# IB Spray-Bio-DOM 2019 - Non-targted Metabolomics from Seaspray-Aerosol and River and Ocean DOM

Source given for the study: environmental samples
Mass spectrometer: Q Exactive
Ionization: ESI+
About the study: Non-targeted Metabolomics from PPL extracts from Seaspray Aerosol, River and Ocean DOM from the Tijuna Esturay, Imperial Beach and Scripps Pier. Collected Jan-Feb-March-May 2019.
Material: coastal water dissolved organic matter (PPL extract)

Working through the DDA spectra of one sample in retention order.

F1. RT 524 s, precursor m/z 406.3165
81.0701   11 [C6H9+]; 85.1013   9 [C6H13+]; 86.0966   10 [C5H12N+]; 95.0856   11 [C7H11+]; 100.0757   26 [C5H10NO+]; 102.0915   98 [C5H12NO+]; 103.0390   18 [C4H7O3+]; 107.0853   12 [C8H11+]; 109.1015   12 [C8H13+]; 128.1070   18 [C7H14NO+]; 146.1177   23 [C7H16NO2+]; 160.0970   169 [C7H14NO3+]; 204.1238   18 [C9H18NO4+]; 220.1182   97 [C9H18NO5+]; 248.1496   122 [C11H22NO5+]; 286.2745   155 [C17H36NO2+]; 330.3011   19 [C19H40NO3+ loss of C2H4O3]; 344.2800   145 [C19H38NO4+ loss of C2H6O2]; 353.2138   10; 388.3058   18 [C21H42NO5+ loss of H2O]; 389.1954   9; 406.3165   999 [C21H44NO6+ (precursor)]
Interpretation: Ion formula probably C21H44NO6+.

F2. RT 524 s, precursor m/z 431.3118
81.0700   31; 93.0701   27; 95.0855   43 [C7H11+]; 99.0442   23; 107.0857   29; 109.1012   31; 119.0854   23; 121.1011   27; 133.1012   29; 134.0813   26; 135.1171   22; 159.1169   23; 160.0970   110 [C7H14NO3+]; 177.1238   31; 252.2324   78 [C16H30NO+]; 270.2418   33; 280.2274   971 [C17H30NO2+]; 298.2380   999 [C17H32NO3+]; 312.2984   23; 413.3068   37; 414.2858   105 [C22H40NO6+ loss of NH3]; 431.3125   735 [C22H43N2O6+ (precursor)]
Interpretation: Ion C22H43N2O6+, likely [M+H]+ of C22H42N2O6; structure open.
Chance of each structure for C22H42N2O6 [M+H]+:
- 0.09 O=C(O)CCCCCCCCCCCCCC(=O)NCCN(CCO)CCC(=O)O (in silico)
- 0.07 CCCCCCCCCCC(CCC(=O)O)C(=O)NCCN(CCO)CCC(=O)O
- 0.84 something else

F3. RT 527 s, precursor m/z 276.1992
81.0701   163 [C6H9+]; 83.0857   211 [C6H11+]; 93.0700   95 [C7H9+]; 95.0856   135 [C7H11+]; 97.0649   80 [C6H9O+]; 97.1012   159 [C7H13+]; 107.0856   178 [C8H11+]; 109.1014   67 [C8H13+]; 111.0805   86 [C7H11O+]; 121.0650   203 [C8H9O+]; 121.1013   145 [C9H13+]; 125.0964   95 [C8H13O+]; 138.9946   294; 142.1592   122 [C9H20N+]; 163.1483   748 [C12H19+]; 171.1201   70 [C10H19S+]; 175.0588   66; 181.1588   507 [C12H21O+ loss of C2H9NOS]; 184.2063   99 [C12H26N+ loss of C2H4O2S]; 199.1693   162 [C12H23O2+ loss of C2H7NS]; 259.1729   999 [C14H27O2S+ loss of NH3]; 276.1984   189 [C14H30NO2S+ (precursor)]
Interpretation: Formula C14H29NO2S ([M+H]+), rings plus double bonds: 1. No structure assigned.

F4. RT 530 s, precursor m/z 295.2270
81.0702   307 [C6H9+]; 93.0700   246 [C7H9+]; 95.0857   277 [C7H11+]; 99.0806   434 [C6H11O+]; 107.0857   262 [C8H11+]; 109.1013   260 [C8H13+]; 117.0547   361 [C5H9O3+]; 119.0857   278 [C9H11+]; 121.1013   310 [C9H13+]; 133.1012   243; 135.1169   243 [C10H15+]; 145.1014   999 [C11H13+]; 147.1169   206 [C11H15+]; 159.1171   276 [C12H15+]; 161.1327   261 [C12H17+]; 163.1119   366 [C11H15O+]; 209.1172   214 [C12H17O3+ loss of C6H14]; 241.1953   323 [C18H25+ loss of 3 H2O]; 259.1699   221; 259.2061   450 [C18H27O+ loss of 2 H2O]; 277.1808   246; 277.2167   585 [C18H29O2+ loss of H2O]
Interpretation: Composition C18H31O3+; not identified further.

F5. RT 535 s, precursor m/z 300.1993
79.0545   242 [C6H7+]; 81.0701   249 [C6H9+]; 93.0700   431 [C7H9+]; 95.0856   186 [C7H11+]; 107.0856   325 [C8H11+]; 109.1013   108 [C8H13+]; 119.0857   80 [C9H11+]; 121.0649   100 [C8H9O+]; 121.1013   273 [C9H13+]; 123.1169   112 [C9H15+]; 125.0598   99 [C7H9O2+]; 135.0806   119 [C9H11O+]; 139.0755   137 [C8H11O2+]; 149.0964   78 [C10H13O+]; 153.0912   95 [C9H13O2+]; 161.1327   142 [C12H17+]; 163.1483   999 [C12H19+]; 187.1484   138 [C14H19+]; 205.1590   144 [C14H21O+ loss of C2H9NOS]; 223.1697   83 [C14H23O2+ loss of C2H7NS]; 283.1713   343; 300.1992   92 [C16H30NO2S+ (precursor)]
Interpretation: Composition C16H30NO2S+; not identified further.

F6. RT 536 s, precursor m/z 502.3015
87.0442   95 [C4H7O2+]; 89.0600   54 [C4H9O2+]; 93.0702   44 [C7H9+]; 95.0856   33; 97.0650   56 [C6H9O+]; 97.1014   307 [C7H13+]; 103.0391   220 [C4H7O3+]; 111.1169   61 [C8H15+]; 121.0648   87 [C8H9O+]; 121.1013   70 [C9H13+]; 135.0804   69 [C9H11O+]; 139.1119   137 [C9H15O+]; 147.0803   38; 157.1223   87 [C9H17O2+]; 161.0961   32; 165.0548   57 [C9H9O3+]; 197.1167   35; 223.0961   42 [C12H15O4+]; 335.2219   33; 421.2604   70; 449.2538   174 [C25H37O7+ loss of 2 H2O + NH3]; 467.2646   999 [C25H39O8+ loss of H2O + NH3]
Interpretation: Ion C25H44NO9+, likely [M+NH4]+ of C25H40O9; structure open.

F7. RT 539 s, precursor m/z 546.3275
83.0855   113 [C6H11+]; 87.0443   246 [C4H7O2+]; 89.0598   110 [C4H9O2+]; 97.0649   63 [C6H9O+]; 97.1012   194 [C7H13+]; 98.9842   95; 103.0391   410 [C4H7O3+]; 107.0857   63 [C8H11+]; 111.1170   141 [C8H15+]; 121.0650   105 [C8H9O+]; 121.1013   89 [C9H13+]; 131.0706   122 [C6H11O3+]; 133.0862   85; 135.0804   77 [C9H11O+]; 139.1120   157 [C9H15O+]; 157.1223   117 [C9H17O2+]; 165.0547   57 [C9H9O3+]; 165.0910   76 [C10H13O2+]; 177.0910   61 [C11H13O2+]; 465.2861   114 [C26H41O7+ loss of CH7NO3]; 493.2814   148 [C27H41O8+ loss of 2 H2O + NH3]; 511.2905   999 [C27H43O9+ loss of H2O + NH3]
Interpretation: Ion C27H48NO10+, likely [M+NH4]+ of C27H44O10; structure open.

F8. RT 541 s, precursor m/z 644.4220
99.0807   11; 103.0754   114 [C5H11O2+]; 115.0755   23; 117.0911   143 [C6H13O2+]; 131.0704   999 [C6H11O3+]; 175.1330   56 [C9H19O3+]; 189.1123   47 [C9H17O4+]; 233.1746   17; 247.1539   20
Interpretation: Ion C30H62NO13+, likely [M+NH4]+ of C30H58O13; structure open. Likely class: Carboxylic acids and derivatives.
